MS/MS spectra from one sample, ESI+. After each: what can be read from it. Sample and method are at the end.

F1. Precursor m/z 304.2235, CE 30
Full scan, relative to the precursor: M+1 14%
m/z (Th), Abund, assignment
72.0809, 365, C4H10N+
114.0551, 15, 
126.1276, 24, 
174.0766, 21, 
185.0923, 36, 
216.1232, 312, C10H18NO4+ loss of C4H12N2
233.1498, 233, C10H21N2O4+ loss of C4H9N
286.1396, 20, 
287.1967, 640, C14H27N2O4+ loss of NH3
304.2233, 999, C14H30N3O4+ precursor
Annotation: C14H30N3O4+; most likely C14H29N3O4 as [M+H]+. No structure assigned. Confidence 0.87. RT 571 s.

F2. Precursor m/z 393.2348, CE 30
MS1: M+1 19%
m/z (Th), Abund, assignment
60.0559, 27, 
70.0653, 12, 
72.0809, 46, C4H10N+
85.0287, 15, C4H5O2+
97.0762, 20, C5H9N2+
114.1027, 361, C5H12N3+
131.1288, 15, C5H15N4+
142.1228, 15, C8H16NO+
154.1227, 24, C9H16NO+
172.1333, 195, C9H18NO2+
196.1448, 53, C10H18N3O+ loss of C6H15NO6
213.1713, 32, C10H21N4O+ loss of C6H12O6
214.1555, 33, C10H20N3O2+ loss of C6H13NO5
214.9290, 8, 
231.1821, 41, C10H23N4O2+ loss of C6H10O5
334.1862, 78, C15H28NO7+ loss of CH5N3
376.2087, 11, 
393.2347, 999, C16H33N4O7+ precursor
Annotation: C16H33N4O7+; most likely C16H32N4O7 as [M+H]+. No structure assigned. Likely class: Fatty Acyls. Confidence 0.96. RT 572 s.
Ranked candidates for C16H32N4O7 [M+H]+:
  CC(CCOC1OC(CO)C(O)C(O)C1O)C(=O)NCCCCNC(=N)N (in silico) (9%)
  CCC(COC1OC(CO)C(O)C(O)C1O)C(=O)NCCCCNC(=N)N (in silico) (7%)
  something else (84%)

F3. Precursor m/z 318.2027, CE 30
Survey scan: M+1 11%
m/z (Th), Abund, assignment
60.0811, 52, C3H10N+
84.0445, 36, C4H6NO+
84.0809, 160, C5H10N+
86.0964, 16, C5H12N+
95.0604, 13, C5H7N2+
102.0552, 60, C4H8NO2+
130.0863, 107, C6H12NO2+ loss of C8H16N2O3
156.0768, 27, C6H10N3O2+ loss of C8H18O3
189.1599, 68, C9H21N2O2+ loss of C5H7NO3
190.0976, 57, 
195.1125, 16, 
217.8456, 12, 
238.1190, 39, C11H16N3O3+ loss of C3H12O2
241.1188, 31, C11H17N2O4+ loss of C3H11NO
259.1296, 48, C11H19N2O5+ loss of C3H9N
283.1653, 13, C14H23N2O4+ loss of H2O + NH3
300.1915, 15, C14H26N3O4+ loss of H2O
318.2026, 999, C14H28N3O5+ precursor
Annotation: C14H28N3O5+; most likely C14H27N3O5 as [M+H]+. No structure assigned. Likely class: Carboxylic acids and derivatives. Confidence 0.76. RT 572 s.

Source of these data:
Organism or sample type: Arabidopsis thaliana
Mass spectrometer: Thermo Q Exactive HF hybrid Orbitrap
This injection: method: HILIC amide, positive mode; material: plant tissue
Study: Arabidopsis Nit1 knockout metabolomics
